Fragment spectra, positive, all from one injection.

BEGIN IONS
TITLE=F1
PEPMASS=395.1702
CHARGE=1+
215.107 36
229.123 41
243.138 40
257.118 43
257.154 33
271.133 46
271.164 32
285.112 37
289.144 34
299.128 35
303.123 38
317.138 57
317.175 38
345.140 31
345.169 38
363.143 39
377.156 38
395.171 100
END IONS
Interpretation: Likely formula C20H26O8 ([M+H]+, ion C20H27O8+). Confidence 0.95. It comes off at 7.6 min.
Fragment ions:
- 215.107 C14H15O2+
- 229.123 C15H17O2+
- 243.138 C16H19O2+
- 257.154 C17H21O2+
- 271.133 C17H19O3+
- 285.112 C17H17O4+
- 289.144 C17H21O4+
- 299.128 C18H19O4+ (C2H8O4 lost)
- 303.123 C17H19O5+ (C3H8O3 lost)
- 317.138 C18H21O5+ (C2H6O3 lost)
- 317.175 C19H25O4+ (CH2O4 lost)
- 363.143 C19H23O7+ (CH4O lost)
- 395.171 C20H27O8+ precursor

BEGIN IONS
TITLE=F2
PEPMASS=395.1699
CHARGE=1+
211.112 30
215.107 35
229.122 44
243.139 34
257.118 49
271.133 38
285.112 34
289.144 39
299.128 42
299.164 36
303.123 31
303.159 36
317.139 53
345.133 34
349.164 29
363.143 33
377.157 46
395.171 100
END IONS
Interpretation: Likely formula C20H26O8 ([M+H]+, ion C20H27O8+). Confidence 0.94. It comes off at 7.4 min.
Fragment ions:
- 211.112 C15H15O+
- 215.107 C14H15O2+
- 229.122 C15H17O2+
- 243.139 C16H19O2+
- 257.118 C16H17O3+
- 271.133 C17H19O3+
- 285.112 C17H17O4+
- 289.144 C17H21O4+
- 299.128 C18H19O4+ (C2H8O4 lost)
- 299.164 C19H23O3+ (CH4O5 lost)
- 303.123 C17H19O5+ (C3H8O3 lost)
- 303.159 C18H23O4+ (C2H4O4 lost)
- 317.139 C18H21O5+ (C2H6O3 lost)
- 345.133 C19H21O6+ (CH6O2 lost)
- 349.164 C19H25O6+ (CH2O2 lost)
- 363.143 C19H23O7+ (CH4O lost)
- 395.171 C20H27O8+ precursor

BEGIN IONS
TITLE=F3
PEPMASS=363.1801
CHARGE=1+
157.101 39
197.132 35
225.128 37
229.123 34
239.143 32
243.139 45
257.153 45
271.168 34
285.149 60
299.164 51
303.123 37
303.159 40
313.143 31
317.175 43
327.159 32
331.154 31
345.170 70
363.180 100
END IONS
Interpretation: The ion is C20H27O6+. Confidence 1.00. It comes off at 7.5 min.
Fragment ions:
- 157.101 C12H13+
- 197.132 C15H17+
- 225.128 C16H17O+
- 229.123 C15H17O2+
- 239.143 C17H19O+
- 243.139 C16H19O2+
- 257.153 C17H21O2+
- 285.149 C18H21O3+ (C2H6O3 lost)
- 299.164 C19H23O3+ (CH2O2 + H2O lost)
- 303.123 C17H19O5+ (C3H8O lost)
- 303.159 C18H23O4+ (C2H4O2 lost)
- 313.143 C19H21O4+ (CH6O2 lost)
- 317.175 C19H25O4+ (CH2O2 lost)
- 327.159 C20H23O4+ (2 H2O lost)
- 331.154 C19H23O5+ (CH4O lost)
- 345.170 C20H25O5+ (H2O lost)
- 363.180 C20H27O6+ precursor

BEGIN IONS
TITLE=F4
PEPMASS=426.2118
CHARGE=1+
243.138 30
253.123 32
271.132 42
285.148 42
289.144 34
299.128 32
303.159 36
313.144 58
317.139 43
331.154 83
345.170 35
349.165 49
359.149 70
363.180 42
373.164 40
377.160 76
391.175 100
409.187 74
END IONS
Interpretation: Likely formula C21H28O8 ([M+NH4]+, ion C21H32NO8+). Confidence 0.95. It comes off at 7.5 min.
Fragment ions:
- 243.138 C16H19O2+
- 285.148 C18H21O3+
- 289.144 C17H21O4+
- 299.128 C18H19O4+
- 303.159 C18H23O4+
- 313.144 C19H21O4+
- 317.139 C18H21O5+
- 331.154 C19H23O5+ (C2H9NO3 lost)
- 345.170 C20H25O5+ (CH7NO3 lost)
- 349.165 C19H25O6+ (C2H7NO2 lost)
- 359.149 C20H23O6+ (CH9NO2 lost)
- 363.180 C20H27O6+ (CH5NO2 lost)
- 373.164 C21H25O6+ (2 H2O + NH3 lost)
- 377.160 C20H25O7+ (CH7NO lost)
- 391.175 C21H27O7+ (H2O + NH3 lost)

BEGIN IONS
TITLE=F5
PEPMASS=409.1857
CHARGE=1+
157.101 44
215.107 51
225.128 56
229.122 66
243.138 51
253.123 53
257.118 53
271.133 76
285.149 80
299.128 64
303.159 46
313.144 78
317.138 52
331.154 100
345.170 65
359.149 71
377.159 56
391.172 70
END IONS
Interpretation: No annotation. It comes off at 7.6 min.

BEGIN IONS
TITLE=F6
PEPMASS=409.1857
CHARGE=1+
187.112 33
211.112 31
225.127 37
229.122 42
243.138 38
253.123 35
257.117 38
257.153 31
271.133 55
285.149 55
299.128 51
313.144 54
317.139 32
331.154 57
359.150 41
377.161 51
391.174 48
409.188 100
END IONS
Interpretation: Likely formula C21H28O8 ([M+H]+, ion C21H29O8+). Confidence 0.96. It comes off at 7.4 min.
Fragment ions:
- 187.112 C13H15O+
- 211.112 C15H15O+
- 225.127 C16H17O+
- 229.122 C15H17O2+
- 243.138 C16H19O2+
- 257.117 C16H17O3+
- 257.153 C17H21O2+
- 271.133 C17H19O3+
- 285.149 C18H21O3+
- 299.128 C18H19O4+
- 313.144 C19H21O4+ (C2H8O4 lost)
- 317.139 C18H21O5+ (C3H8O3 lost)
- 331.154 C19H23O5+ (C2H6O3 lost)
- 359.150 C20H23O6+ (CH6O2 lost)
- 377.161 C20H25O7+ (CH4O lost)
- 391.174 C21H27O7+ (H2O lost)
- 409.188 C21H29O8+ precursor

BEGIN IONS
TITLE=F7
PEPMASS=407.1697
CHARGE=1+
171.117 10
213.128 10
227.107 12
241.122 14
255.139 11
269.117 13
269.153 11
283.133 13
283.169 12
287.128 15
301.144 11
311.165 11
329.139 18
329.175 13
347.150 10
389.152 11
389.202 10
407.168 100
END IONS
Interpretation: Likely formula C21H26O8 ([M+H]+, ion C21H27O8+). Confidence 0.88. It comes off at 7.5 min.
Fragment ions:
- 171.117 C13H15+
- 213.128 C15H17O+
- 227.107 C15H15O2+
- 241.122 C16H17O2+
- 255.139 C17H19O2+
- 269.117 C17H17O3+
- 269.153 C18H21O2+
- 283.133 C18H19O3+
- 283.169 C19H23O2+
- 287.128 C17H19O4+
- 301.144 C18H21O4+
- 311.165 C20H23O3+ (CH4O5 lost)
- 329.139 C19H21O5+ (C2H6O3 lost)
- 329.175 C20H25O4+ (CH2O4 lost)
- 347.150 C19H23O6+ (C2H4O2 lost)
- 407.168 C21H27O8+ precursor

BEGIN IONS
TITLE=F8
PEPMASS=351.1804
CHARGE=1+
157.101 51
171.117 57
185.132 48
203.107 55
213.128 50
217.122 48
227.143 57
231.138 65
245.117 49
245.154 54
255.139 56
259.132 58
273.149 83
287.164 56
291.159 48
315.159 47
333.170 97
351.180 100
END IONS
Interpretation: Likely formula C19H26O6 ([M+H]+, ion C19H27O6+). Confidence 0.88. It comes off at 7.7 min.
Fragment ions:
- 157.101 C12H13+
- 171.117 C13H15+
- 185.132 C14H17+
- 203.107 C13H15O2+
- 213.128 C15H17O+
- 217.122 C14H17O2+
- 227.143 C16H19O+
- 231.138 C15H19O2+
- 245.117 C15H17O3+
- 245.154 C16H21O2+
- 255.139 C17H19O2+ (C2H8O4 lost)
- 273.149 C17H21O3+ (C2H6O3 lost)
- 287.164 C18H23O3+ (CH2O2 + H2O lost)
- 291.159 C17H23O4+ (C2H4O2 lost)
- 315.159 C19H23O4+ (2 H2O lost)
- 333.170 C19H25O5+ (H2O lost)
- 351.180 C19H27O6+ precursor

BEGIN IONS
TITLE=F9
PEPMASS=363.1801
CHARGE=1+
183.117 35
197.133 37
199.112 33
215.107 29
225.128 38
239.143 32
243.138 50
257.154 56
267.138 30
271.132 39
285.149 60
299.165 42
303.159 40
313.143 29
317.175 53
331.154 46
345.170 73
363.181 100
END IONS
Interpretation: The ion is C20H27O6+. Confidence 1.00. It comes off at 7.7 min.
Fragment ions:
- 183.117 C14H15+
- 197.133 C15H17+
- 199.112 C14H15O+
- 215.107 C14H15O2+
- 225.128 C16H17O+
- 239.143 C17H19O+
- 243.138 C16H19O2+
- 257.154 C17H21O2+
- 267.138 C18H19O2+ (C2H8O4 lost)
- 271.132 C17H19O3+ (C3H8O3 lost)
- 285.149 C18H21O3+ (C2H6O3 lost)
- 299.165 C19H23O3+ (CH2O2 + H2O lost)
- 303.159 C18H23O4+ (C2H4O2 lost)
- 313.143 C19H21O4+ (CH6O2 lost)
- 317.175 C19H25O4+ (CH2O2 lost)
- 331.154 C19H23O5+ (CH4O lost)
- 345.170 C20H25O5+ (H2O lost)
- 363.181 C20H27O6+ precursor

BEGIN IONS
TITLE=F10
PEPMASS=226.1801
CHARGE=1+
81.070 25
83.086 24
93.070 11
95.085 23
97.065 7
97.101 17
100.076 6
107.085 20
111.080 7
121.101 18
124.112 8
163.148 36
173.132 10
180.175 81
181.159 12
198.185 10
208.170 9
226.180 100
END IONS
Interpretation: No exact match. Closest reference: Brassylic acid, O=C(O)CCCCCCCCCCCC(=O)O ([M+H-H2O]+ 227.1642), shifted by -0.9840 (+HN -O). That gives C13H24NO2+. Likely change: O replaced by NH (such as acid to amide). The scaffold is a hypothesis. It comes off at 7.4 min.
Fragment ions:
- 81.070 C6H9+
- 83.086 C6H11+
- 93.070 C7H9+
- 95.085 C7H11+
- 97.065 C6H9O+
- 97.101 C7H13+
- 100.076 C5H10NO+
- 107.085 C8H11+
- 111.080 C7H11O+
- 121.101 C9H13+
- 124.112 C8H14N+
- 163.148 C12H19+ (CH5NO2 lost)
- 173.132 C13H17+ (2 H2O + NH3 lost)
- 180.175 C12H22N+ (CH2O2 lost)
- 181.159 C12H21O+ (CH3NO lost)
- 208.170 C13H22NO+ (H2O lost)
- 226.180 C13H24NO2+ precursor

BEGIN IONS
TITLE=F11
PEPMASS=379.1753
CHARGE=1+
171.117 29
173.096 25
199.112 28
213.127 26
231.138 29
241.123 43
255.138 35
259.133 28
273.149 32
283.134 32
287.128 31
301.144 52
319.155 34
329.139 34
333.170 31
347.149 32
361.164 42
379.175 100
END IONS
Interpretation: Likely formula C20H26O7 ([M+H]+, ion C20H27O7+). Confidence 0.89. It comes off at 7.7 min.
Fragment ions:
- 171.117 C13H15+
- 173.096 C12H13O+
- 199.112 C14H15O+
- 213.127 C15H17O+
- 231.138 C15H19O2+
- 241.123 C16H17O2+
- 255.138 C17H19O2+
- 259.133 C16H19O3+
- 273.149 C17H21O3+
- 283.134 C18H19O3+ (C2H8O4 lost)
- 287.128 C17H19O4+ (C3H8O3 lost)
- 301.144 C18H21O4+ (C2H6O3 lost)
- 319.155 C18H23O5+ (C2H4O2 lost)
- 329.139 C19H21O5+ (CH6O2 lost)
- 333.170 C19H25O5+ (CH2O2 lost)
- 347.149 C19H23O6+ (CH4O lost)
- 361.164 C20H25O6+ (H2O lost)
- 379.175 C20H27O7+ precursor

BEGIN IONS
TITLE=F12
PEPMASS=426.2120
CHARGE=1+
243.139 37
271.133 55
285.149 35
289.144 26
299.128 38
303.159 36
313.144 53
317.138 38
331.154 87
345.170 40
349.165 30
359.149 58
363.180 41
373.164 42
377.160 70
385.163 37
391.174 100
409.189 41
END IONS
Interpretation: Likely formula C21H28O8 ([M+NH4]+, ion C21H32NO8+). Confidence 0.95. It comes off at 7.7 min.
Fragment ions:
- 243.139 C16H19O2+
- 285.149 C18H21O3+
- 289.144 C17H21O4+
- 299.128 C18H19O4+
- 303.159 C18H23O4+
- 313.144 C19H21O4+
- 317.138 C18H21O5+
- 331.154 C19H23O5+ (C2H9NO3 lost)
- 345.170 C20H25O5+ (CH7NO3 lost)
- 349.165 C19H25O6+ (C2H7NO2 lost)
- 359.149 C20H23O6+ (CH9NO2 lost)
- 363.180 C20H27O6+ (CH5NO2 lost)
- 373.164 C21H25O6+ (2 H2O + NH3 lost)
- 377.160 C20H25O7+ (CH7NO lost)
- 391.174 C21H27O7+ (H2O + NH3 lost)

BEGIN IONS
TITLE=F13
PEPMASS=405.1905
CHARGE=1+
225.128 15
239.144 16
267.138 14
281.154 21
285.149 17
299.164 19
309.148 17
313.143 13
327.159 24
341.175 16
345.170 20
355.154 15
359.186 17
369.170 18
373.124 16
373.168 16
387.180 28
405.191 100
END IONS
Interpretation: Likely formula C22H28O7 ([M+H]+, ion C22H29O7+). Confidence 0.86. It comes off at 7.6 min.
Fragment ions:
- 225.128 C16H17O+
- 239.144 C17H19O+
- 267.138 C18H19O2+
- 281.154 C19H21O2+
- 285.149 C18H21O3+
- 299.164 C19H23O3+
- 309.148 C20H21O3+ (C2H8O4 lost)
- 313.143 C19H21O4+ (C3H8O3 lost)
- 327.159 C20H23O4+ (C2H6O3 lost)
- 341.175 C21H25O4+ (CH2O2 + H2O lost)
- 345.170 C20H25O5+ (C2H4O2 lost)
- 355.154 C21H23O5+ (CH6O2 lost)
- 359.186 C21H27O5+ (CH2O2 lost)
- 369.170 C22H25O5+ (2 H2O lost)
- 387.180 C22H27O6+ (H2O lost)
- 405.191 C22H29O7+ precursor

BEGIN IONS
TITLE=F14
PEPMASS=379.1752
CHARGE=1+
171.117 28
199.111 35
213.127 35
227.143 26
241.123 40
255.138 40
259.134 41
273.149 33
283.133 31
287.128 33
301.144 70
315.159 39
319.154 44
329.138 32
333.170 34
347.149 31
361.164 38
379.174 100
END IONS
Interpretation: Likely formula C20H26O7 ([M+H]+, ion C20H27O7+). Confidence 0.90. It comes off at 7.6 min.
Fragment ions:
- 171.117 C13H15+
- 199.111 C14H15O+
- 213.127 C15H17O+
- 227.143 C16H19O+
- 241.123 C16H17O2+
- 255.138 C17H19O2+
- 259.134 C16H19O3+
- 273.149 C17H21O3+
- 283.133 C18H19O3+ (C2H8O4 lost)
- 287.128 C17H19O4+ (C3H8O3 lost)
- 301.144 C18H21O4+ (C2H6O3 lost)
- 315.159 C19H23O4+ (CH2O2 + H2O lost)
- 319.154 C18H23O5+ (C2H4O2 lost)
- 329.138 C19H21O5+ (CH6O2 lost)
- 333.170 C19H25O5+ (CH2O2 lost)
- 347.149 C19H23O6+ (CH4O lost)
- 361.164 C20H25O6+ (H2O lost)
- 379.174 C20H27O7+ precursor

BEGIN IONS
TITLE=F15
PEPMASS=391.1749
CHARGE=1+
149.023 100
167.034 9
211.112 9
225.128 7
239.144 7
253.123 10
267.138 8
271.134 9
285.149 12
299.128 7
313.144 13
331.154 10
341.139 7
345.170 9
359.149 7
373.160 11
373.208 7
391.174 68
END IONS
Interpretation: The ion is C21H27O7+. Confidence 1.00. It comes off at 7.5 min.
Fragment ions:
- 149.023 C8H5O3+
- 167.034 C8H7O4+
- 211.112 C15H15O+
- 225.128 C16H17O+
- 253.123 C17H17O2+
- 267.138 C18H19O2+
- 271.134 C17H19O3+
- 285.149 C18H21O3+
- 299.128 C18H19O4+ (C3H8O3 lost)
- 313.144 C19H21O4+ (C2H6O3 lost)
- 331.154 C19H23O5+ (C2H4O2 lost)
- 341.139 C20H21O5+ (CH6O2 lost)
- 345.170 C20H25O5+ (CH2O2 lost)
- 359.149 C20H23O6+ (CH4O lost)
- 391.174 C21H27O7+ precursor

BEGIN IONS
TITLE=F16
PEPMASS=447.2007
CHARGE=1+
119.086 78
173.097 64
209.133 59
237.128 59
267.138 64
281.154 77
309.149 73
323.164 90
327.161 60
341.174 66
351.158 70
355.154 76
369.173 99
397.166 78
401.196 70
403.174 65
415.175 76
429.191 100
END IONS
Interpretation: The ion is C24H31O8+. Confidence 0.97. It comes off at 7.7 min.
Fragment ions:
- 119.086 C9H11+
- 173.097 C12H13O+
- 209.133 C16H17+
- 237.128 C17H17O+
- 267.138 C18H19O2+
- 281.154 C19H21O2+
- 309.149 C20H21O3+
- 323.164 C21H23O3+
- 341.174 C21H25O4+
- 351.158 C22H23O4+ (C2H8O4 lost)
- 355.154 C21H23O5+ (C3H8O3 lost)
- 401.196 C23H29O6+ (CH2O2 lost)
- 403.174 C22H27O7+ (C2H4O lost)
- 415.175 C23H27O7+ (CH4O lost)
- 429.191 C24H29O7+ (H2O lost)
Ranked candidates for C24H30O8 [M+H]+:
- 0.18 COC(=O)C1C(O)C2=CC(=O)CCC2(C)C23OC2CC2(C)C(CCC24CC(O)C(=O)O4)C13
- 0.04 COC(=O)C1C(=O)C2CC(=O)CCC2(C)C23OC2CC2(C)C(C(O)CC24CCC(=O)O4)C13
- 0.78 other

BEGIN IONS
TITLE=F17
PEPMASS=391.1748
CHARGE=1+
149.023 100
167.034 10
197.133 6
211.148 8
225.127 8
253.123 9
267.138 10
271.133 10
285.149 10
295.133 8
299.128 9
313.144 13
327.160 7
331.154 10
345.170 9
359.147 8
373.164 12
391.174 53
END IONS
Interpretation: The ion is C21H27O7+. Confidence 1.00. It comes off at 7.4 min.
Fragment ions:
- 149.023 C8H5O3+
- 167.034 C8H7O4+
- 197.133 C15H17+
- 211.148 C16H19+
- 225.127 C16H17O+
- 253.123 C17H17O2+
- 267.138 C18H19O2+
- 271.133 C17H19O3+
- 285.149 C18H21O3+
- 295.133 C19H19O3+ (C2H8O4 lost)
- 299.128 C18H19O4+ (C3H8O3 lost)
- 313.144 C19H21O4+ (C2H6O3 lost)
- 327.160 C20H23O4+ (CH2O2 + H2O lost)
- 331.154 C19H23O5+ (C2H4O2 lost)
- 345.170 C20H25O5+ (CH2O2 lost)
- 373.164 C21H25O6+ (H2O lost)
- 391.174 C21H27O7+ precursor

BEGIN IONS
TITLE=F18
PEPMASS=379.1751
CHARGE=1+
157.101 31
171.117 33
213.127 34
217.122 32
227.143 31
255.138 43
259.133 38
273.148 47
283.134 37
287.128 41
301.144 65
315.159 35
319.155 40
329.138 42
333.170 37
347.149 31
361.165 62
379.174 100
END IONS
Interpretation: Likely formula C20H26O7 ([M+H]+, ion C20H27O7+). Confidence 0.93. It comes off at 7.4 min.
Fragment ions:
- 157.101 C12H13+
- 171.117 C13H15+
- 213.127 C15H17O+
- 217.122 C14H17O2+
- 227.143 C16H19O+
- 255.138 C17H19O2+
- 259.133 C16H19O3+
- 273.148 C17H21O3+
- 283.134 C18H19O3+ (C2H8O4 lost)
- 287.128 C17H19O4+ (C3H8O3 lost)
- 301.144 C18H21O4+ (C2H6O3 lost)
- 315.159 C19H23O4+ (CH2O2 + H2O lost)
- 319.155 C18H23O5+ (C2H4O2 lost)
- 329.138 C19H21O5+ (CH6O2 lost)
- 333.170 C19H25O5+ (CH2O2 lost)
- 347.149 C19H23O6+ (CH4O lost)
- 361.165 C20H25O6+ (H2O lost)
- 379.174 C20H27O7+ precursor

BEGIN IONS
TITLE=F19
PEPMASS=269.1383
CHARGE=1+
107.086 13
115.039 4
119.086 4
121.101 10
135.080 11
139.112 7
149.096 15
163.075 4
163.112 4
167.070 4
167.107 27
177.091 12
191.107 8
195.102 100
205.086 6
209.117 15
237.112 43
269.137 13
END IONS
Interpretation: The ion is C14H21O5+. Confidence 1.00. It comes off at 7.4 min.
Fragment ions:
- 107.086 C8H11+
- 115.039 C5H7O3+
- 119.086 C9H11+
- 121.101 C9H13+
- 135.080 C9H11O+
- 139.112 C9H15O+
- 149.096 C10H13O+
- 163.075 C10H11O2+
- 163.112 C11H15O+
- 167.070 C9H11O3+
- 167.107 C10H15O2+
- 177.091 C11H13O2+ (C3H8O3 lost)
- 191.107 C12H15O2+ (C2H6O3 lost)
- 195.102 C11H15O3+ (C3H6O2 lost)
- 205.086 C12H13O3+ (C2H8O2 lost)
- 209.117 C12H17O3+ (C2H4O2 lost)
- 237.112 C13H17O4+ (CH4O lost)
- 269.137 C14H21O5+ precursor

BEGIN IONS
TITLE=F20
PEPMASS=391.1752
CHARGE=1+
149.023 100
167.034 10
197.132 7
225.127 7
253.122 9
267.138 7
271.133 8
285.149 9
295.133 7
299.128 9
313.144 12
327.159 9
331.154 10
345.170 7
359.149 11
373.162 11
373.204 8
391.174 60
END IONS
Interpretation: The ion is C21H27O7+. Confidence 1.00. It comes off at 7.6 min.
Fragment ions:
- 149.023 C8H5O3+
- 167.034 C8H7O4+
- 197.132 C15H17+
- 225.127 C16H17O+
- 253.122 C17H17O2+
- 267.138 C18H19O2+
- 271.133 C17H19O3+
- 285.149 C18H21O3+
- 295.133 C19H19O3+ (C2H8O4 lost)
- 299.128 C18H19O4+ (C3H8O3 lost)
- 313.144 C19H21O4+ (C2H6O3 lost)
- 327.159 C20H23O4+ (CH2O2 + H2O lost)
- 331.154 C19H23O5+ (C2H4O2 lost)
- 345.170 C20H25O5+ (CH2O2 lost)
- 359.149 C20H23O6+ (CH4O lost)
- 391.174 C21H27O7+ precursor

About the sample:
Source given for the study: environmental samples
MS platform: Q Exactive
This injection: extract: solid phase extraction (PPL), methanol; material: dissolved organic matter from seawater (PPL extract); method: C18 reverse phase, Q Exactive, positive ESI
Title: Lab ETNP 2017 and 2018
